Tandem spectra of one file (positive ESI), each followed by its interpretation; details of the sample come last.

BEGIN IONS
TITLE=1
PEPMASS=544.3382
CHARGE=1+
86.098 3
104.107 28 C5H14NO+
146.981 15 C2H5NaO4P+
184.074 4
339.290 13 C21H39O3+
340.294 4
475.213 3
485.264 100 C23H43NaO7P+ (C3H9N lost)
486.268 27
487.269 5
504.344 4
541.332 2
544.336 22 precursor
END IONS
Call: Tentative: LPC 18:1 (C26H52NO7P, [M+Na]+). Compound class: lysophosphatidylcholine. Elutes at 7.2 min.

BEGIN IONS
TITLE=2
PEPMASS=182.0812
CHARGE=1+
77.041 4
91.055 100 C7H7+ (C2H5NO3 lost)
92.058 3
95.050 37 C6H7O+ (C3H5NO2 lost)
105.046 4
107.049 21 C7H7O+ (C2H5NO2 lost)
109.064 6
118.065 11 C8H8N+ (CH2O2 + H2O lost)
119.049 67 C8H7O+ (CH5NO2 lost)
123.043 51 C7H7O2+ (C2H5NO lost)
136.076 84 C8H10NO+ (CH2O2 lost)
137.077 7
147.045 11 C9H7O2+ (H2O + NH3 lost)
148.037 6
END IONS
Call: Tyrosine, C9H11NO3, [M+H]+, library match (level 2). SMILES NC(Cc1ccc(O)cc1)C(=O)O Ambiguous: 3-Hydroxyphenylalanine (NC(Cc1cccc(O)c1)C(=O)O) fits too. Belongs to Carboxylic acids and derivatives. Elutes at 0.4 min.

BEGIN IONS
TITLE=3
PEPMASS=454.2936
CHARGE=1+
95.086 2
155.010 4
239.238 3
282.280 16 C18H36NO+
283.283 4
313.274 100 C19H37O3+
314.278 22
315.279 3
END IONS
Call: lysophosphatidylethanolamine; LPE 16:0; C21H44NO7P; [M+H]+. Elutes at 7.0 min.

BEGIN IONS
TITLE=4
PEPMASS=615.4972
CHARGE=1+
95.085 11 C7H11+
109.101 10 C8H13+
119.085 9 C9H11+
121.102 12 C9H13+
123.116 9
149.131 9
163.148 10 C12H19+
173.134 11
261.221 20 C18H29O+
335.258 28 C21H35O3+
337.273 41 C21H37O3+
597.488 25 C39H65O4+ (H2O lost)
598.482 11
615.498 100 precursor
END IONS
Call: Ion formula probably C39H67O5+. Elutes at 10.5 min.

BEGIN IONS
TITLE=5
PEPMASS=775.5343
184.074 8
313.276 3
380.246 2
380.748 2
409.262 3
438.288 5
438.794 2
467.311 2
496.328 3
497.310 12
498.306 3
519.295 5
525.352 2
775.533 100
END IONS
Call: No confident match or formula. Elutes at 10.8 min.

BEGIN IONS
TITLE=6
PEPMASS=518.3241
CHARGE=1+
86.097 4 C5H12N+
104.107 21 C5H14NO+
125.000 9 C2H6O4P+
184.073 100 C5H15NO4P+
185.077 7
258.110 3
335.257 3
500.314 4 C26H47NO6P+ (H2O lost)
518.324 17 precursor
END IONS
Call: LPC 18:3, C26H48NO7P, [M+H]+; lysophosphatidylcholine by its class-specific fragments. Elutes at 6.5 min.

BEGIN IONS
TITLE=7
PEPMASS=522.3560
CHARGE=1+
86.097 4
104.107 21 C5H14NO+
125.000 7 C2H6O4P+
184.073 100 C5H15NO4P+
185.077 7
258.110 3
339.289 4 C21H39O3+
504.345 5 C26H51NO6P+ (H2O lost)
522.356 22 precursor
END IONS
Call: lysophosphatidylcholine; LPC 18:1; C26H52NO7P; [M+H]+. Elutes at 7.2 min.

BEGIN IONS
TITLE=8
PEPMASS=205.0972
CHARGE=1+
91.056 8
115.054 17 C9H7+ (C2H6N2O2 lost)
117.059 15
118.065 100 C8H8N+ (*c1c[nH]c2ccccc12)
130.065 22 C9H8N+ indolylmethyl (quinolinium)
132.081 35 C9H10N+ (*Cc1c[nH]c2ccccc12)
142.065 26 C10H8N+ (CH5NO2 lost)
143.073 54 C10H9N+•
144.080 45 C10H10N+ (CH3NO2 lost)
146.060 98 C9H8NO+ (C2H5NO lost)
147.063 7
159.091 15 C10H11N2+ tryptophan immonium
170.060 16 C11H8NO+ (H2O + NH3 lost)
188.070 13 C11H10NO2+ (NH3 lost)
END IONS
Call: Neutral formula C11H12N2O2 ([M+H]+); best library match Tryptophan, SMILES NC(Cc1c[nH]c2ccccc12)C(=O)O. Belongs to Organoheterocyclic compounds > Indoles and derivatives. Elutes at 0.8 min.

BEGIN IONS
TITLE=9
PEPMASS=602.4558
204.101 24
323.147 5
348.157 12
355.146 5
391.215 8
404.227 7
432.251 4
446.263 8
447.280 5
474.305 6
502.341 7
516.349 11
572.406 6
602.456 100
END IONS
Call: Unassigned. Elutes at 12.1 min.

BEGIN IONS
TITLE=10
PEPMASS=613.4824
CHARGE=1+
109.101 9 C8H13+
119.086 8 C9H11+
121.101 10 C9H13+
135.117 13 C10H15+
149.132 12 C11H17+
173.132 8 C13H17+
259.205 14 C18H27O+
261.220 20 C18H29O+
333.242 9 C21H33O3+
335.257 40 C21H35O3+
336.262 11
337.273 13 C21H37O3+
595.472 18 C39H63O4+ (H2O lost)
613.484 100 precursor
END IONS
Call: Ion C39H65O5+, likely [M+H]+ of C39H64O5; structure open. Class: Glycerolipids. Confidence 0.95. Elutes at 9.6 min.

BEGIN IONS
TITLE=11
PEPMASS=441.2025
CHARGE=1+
117.033 5 C8H5O+
145.028 38 C9H5O2+
146.031 4
149.059 4 C9H9O2+ (*C=Cc1ccc(O)c(OC)c1)
177.055 100 C10H9O3+ feruloyl acylium
178.058 12
248.128 2 C14H18NO3+ (*CCCCNC(=O)C=Cc1ccc(O)c(OC)c1)
265.154 8 C14H21N2O3+ (*NCCCCNC(=O)C=Cc1ccc(O)c(OC)c1)
END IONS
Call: Diferuloyl putrescine, C24H28N2O6, [M+H]+, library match (level 2). SMILES COc1cc(C=CC(=O)NCCCCNC(=O)C=Cc2ccc(O)c(OC)c2)ccc1O. Compound class: Benzenoids > Phenols. Elutes at 4.6 min.

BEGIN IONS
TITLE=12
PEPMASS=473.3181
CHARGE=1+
147.118 3
165.090 2
173.036 2
249.067 22 C13H14O3P+
305.130 55 C17H22O3P+
306.131 11
361.192 100 C21H30O3P+
362.197 27
363.197 2
417.256 20 C25H38O3P+ (C4H8 lost)
418.256 7
473.315 3 precursor
END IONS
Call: Ion C29H46O3P+, likely [M+H]+ of C29H45O3P; structure open. Class: Benzene and substituted derivatives. Confidence 0.94. Elutes at 9.8 min.
Possible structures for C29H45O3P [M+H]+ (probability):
- CC(C)(C)c1ccc(OP(C)(=O)Oc2ccc(C(C)(C)C)cc2C(C)(C)C)c(C(C)(C)C)c1, p=0.25
- bis(2,4-ditert-butylphenyl) methyl phosphite, COP(Oc1ccc(C(C)(C)C)cc1C(C)(C)C)Oc1ccc(C(C)(C)C)cc1C(C)(C)C, p=0.14
- Cc1cc(C(C)(C)C)c(OP(O)Oc2ccc(C(C)(C)C)cc2C(C)(C)C)c(C(C)(C)C)c1, p=0.11
- other, p=0.50

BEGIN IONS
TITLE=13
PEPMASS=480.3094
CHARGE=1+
95.086 3
97.102 3
98.985 4
135.116 3
155.010 4 C3H8O5P+
173.023 3
184.074 4
216.064 2
308.295 19 C20H38NO+
309.301 5
313.274 4 C19H37O3+
339.289 100 C21H39O3+
340.294 31
341.293 3
END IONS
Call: lysophosphatidylethanolamine; LPE 18:1; C23H46NO7P; [M+H]+. Double-bond position and branching are not determined. Elutes at 7.1 min.

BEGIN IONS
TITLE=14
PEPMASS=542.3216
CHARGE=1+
86.097 4 C5H12N+
104.107 33 C5H14NO+
146.982 17 C2H5NaO4P+
184.073 28
337.205 3
337.274 13 C21H37O3+
338.277 4
439.220 2
473.198 3
483.248 100 C23H41NaO7P+ (C3H9N lost)
484.252 27
485.253 4
502.328 4
542.322 16
END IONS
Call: Ion C26H50NNaO7P+, likely [M+Na]+ of C26H50NO7P; structure open. Class: Glycerophospholipids. Confidence 0.99. Elutes at 6.8 min.

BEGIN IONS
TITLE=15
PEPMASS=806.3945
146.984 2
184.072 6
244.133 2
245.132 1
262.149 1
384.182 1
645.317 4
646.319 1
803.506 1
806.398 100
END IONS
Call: Unknown. Elutes at 8.3 min.

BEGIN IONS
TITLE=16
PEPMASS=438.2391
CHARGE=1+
119.049 8 C8H7O+ (*C=Cc1ccc(O)cc1)
147.044 100 C9H7O2+ coumaroyl acylium
148.047 10
203.118 4 C12H15N2O+
204.102 61 C12H14NO2+ (*CCCNC(=O)C=Cc1ccc(O)cc1)
205.105 9
218.117 4
221.128 6 C12H17N2O2+ (*NCCCNC(=O)C=Cc1ccc(O)cc1)
274.191 4 C16H24N3O+
275.176 19 C16H23N2O2+
276.178 4
292.202 40 C16H26N3O2+
293.204 9
438.239 10 precursor
END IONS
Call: [M+H]+, C25H31N3O4, O=C(C=Cc1ccc(O)cc1)NCCCCNCCCNC(=O)C=Cc1ccc(O)cc1, Dicoumaroyl Spermidine [level 2]. Belongs to Benzenoids / Benzene and substituted derivatives. Elutes at 3.8 min.

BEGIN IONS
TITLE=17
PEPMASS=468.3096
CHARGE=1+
86.097 4
104.107 18 C5H14NO+
125.000 8 C2H6O4P+
184.073 100 C5H15NO4P+
185.078 6
258.110 3
285.244 5
450.298 3
468.307 13 precursor
END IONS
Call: [M+H]+ of LPC 14:0, C22H46NO7P (rule-based lipid annotation). Elutes at 6.4 min.

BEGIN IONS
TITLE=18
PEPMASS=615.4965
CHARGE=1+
95.084 9
121.101 12 C9H13+
123.117 11 C9H15+
133.102 9 C10H13+
135.117 14 C10H15+
147.116 10 C11H15+
149.133 10 C11H17+
261.222 23 C18H29O+
335.258 34 C21H35O3+
336.263 9
337.274 34 C21H37O3+
338.277 11
597.489 23 C39H65O4+ (H2O lost)
615.498 100 precursor
END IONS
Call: Ion formula probably C39H67O5+. Elutes at 9.9 min.

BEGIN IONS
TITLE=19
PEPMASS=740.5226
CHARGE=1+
95.087 3
123.116 3
135.117 2
137.133 3
161.132 2
263.237 8 C18H31O+
306.278 6 C20H36NO+
337.271 5
599.505 100 C39H67O4+
600.508 51
601.510 10
738.184 2
END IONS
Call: [M+H]+ of PE 36:4, C41H74NO8P (rule-based lipid annotation). Sum composition; the individual chains are not resolved. Elutes at 13.1 min.

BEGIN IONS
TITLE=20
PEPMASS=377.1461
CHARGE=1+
172.087 14 C10H10N3+
190.097 2
198.065 3 C11H8N3O+
200.083 4
216.077 12
217.081 2
243.088 100 C12H11N4O2+ (*n1c2nc(=O)[nH]c(=O)c-2nc2cc(C)c(C)cc21)
244.090 13
359.134 5 C17H19N4O5+ (H2O lost)
377.146 35 precursor
END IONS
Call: [M+H]+, C17H20N4O6, Cc1cc2nc3c(=O)[nH]c(=O)nc-3n(CC(O)C(O)C(O)CO)c2cc1C, Riboflavin [level 2]. (Organoheterocyclic compounds / Pteridines and derivatives). Elutes at 3.3 min.

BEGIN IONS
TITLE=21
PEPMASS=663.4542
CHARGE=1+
383.141 7 C22H24O4P+
439.204 31 C26H32O4P+
440.206 10
495.266 100 C30H40O4P+
496.269 36
497.268 4
551.329 75 C34H48O4P+
552.331 33
553.335 4
607.390 45 C38H56O4P+ (C4H8 lost)
608.395 22
609.397 3
663.455 18 precursor
END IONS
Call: Putatively Tris(2,4-di-tert-butylphenyl)phosphate (C42H63O4P, [M+H]+): CC(C)(C)c1ccc(OP(=O)(Oc2ccc(C(C)(C)C)cc2C(C)(C)C)Oc2ccc(C(C)(C)C)cc2C(C)(C)C)c(C(C)(C)C)c1. Belongs to Organic acids and derivatives > Organic phosphoric acids and derivatives. Elutes at 11.8 min.

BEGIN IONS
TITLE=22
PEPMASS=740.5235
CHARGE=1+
95.087 5
97.105 3
107.087 3
123.114 4
135.118 4
175.153 3
191.130 3
263.237 15 C18H31O+
306.278 7 C20H36NO+
337.271 7
599.417 4
599.503 100 C39H67O4+
600.506 43
601.510 12
END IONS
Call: Lipid: PE 36:4 (C41H74NO8P, [M+H]+). Only the total of carbons and double bonds is known. Elutes at 11.1 min.

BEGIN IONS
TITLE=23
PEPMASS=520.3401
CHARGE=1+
86.097 4 C5H12N+
104.107 22 C5H14NO+
125.000 7 C2H6O4P+
184.073 100 C5H15NO4P+
185.076 7
258.110 3
337.274 3
502.329 4 C26H49NO6P+ (H2O lost)
520.340 18 precursor
END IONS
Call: LPC 18:2, C26H50NO7P, [M+H]+; lysophosphatidylcholine by its class-specific fragments. Elutes at 6.8 min.

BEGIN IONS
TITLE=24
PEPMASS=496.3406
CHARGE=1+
86.097 4 C5H12N+
104.107 21 C5H14NO+
125.000 8 C2H6O4P+
184.073 100 C5H15NO4P+
185.077 7
258.110 3
313.274 5 C19H37O3+
478.329 5 C24H49NO6P+ (H2O lost)
496.340 18 precursor
END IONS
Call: [M+H]+ of LPC 16:0, C24H50NO7P (rule-based lipid annotation). Elutes at 7.0 min.

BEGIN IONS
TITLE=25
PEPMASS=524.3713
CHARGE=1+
86.097 5 C5H12N+
104.107 21 C5H14NO+
125.000 7 C2H6O4P+
184.073 100 C5H15NO4P+
185.076 7
258.111 3
341.305 4 C21H41O3+
506.360 4 C26H53NO6P+ (H2O lost)
524.372 20 precursor
END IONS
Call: Level 3: LPC 18:0 | C26H54NO7P | [M+H]+. Elutes at 7.7 min.

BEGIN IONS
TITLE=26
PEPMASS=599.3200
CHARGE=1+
98.984 4 H4O4P+
109.100 2
135.115 2
155.011 12 C3H8O5P+
173.021 4 C3H10O6P+
261.034 4
265.251 6 C18H33O+
335.072 3
339.290 100 C21H39O3+
340.293 26
341.294 3
END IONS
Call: Ion C27H52O12P+, likely [M+H]+ of C27H51O12P; structure open. Class: Glycerophospholipids. Confidence 0.99. Elutes at 6.9 min.

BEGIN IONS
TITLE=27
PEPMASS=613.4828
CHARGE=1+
95.086 10 C7H11+
119.085 9 C9H11+
121.101 9 C9H13+
135.117 12 C10H15+
147.117 12 C11H15+
159.117 11 C12H15+
161.132 9 C12H17+
259.206 14 C18H27O+
261.221 20 C18H29O+
333.244 10
335.258 35 C21H35O3+
337.272 12
595.476 14
613.483 100 precursor
END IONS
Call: Ion C39H65O5+, likely [M+H]+ of C39H64O5; structure open. Class: Glycerolipids. Confidence 0.94. Elutes at 10.2 min.

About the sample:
Source given for the study: food metagenome
MS platform: maXis
Preparation in this study: Ethanol extraction of food samples; C18 reversed-phase UHPLC, Bruker maXis Impact QTOF, positive-mode data-dependent LC-MS/MS.
Material: Grain_mixtures_zoo_foods_other_plant
Method: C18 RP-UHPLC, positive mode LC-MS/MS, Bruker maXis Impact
Food description: mazuri flamingo breeder diet 39
Extract: ethanol
Title: GFOP - Food - Plate22 grain complex
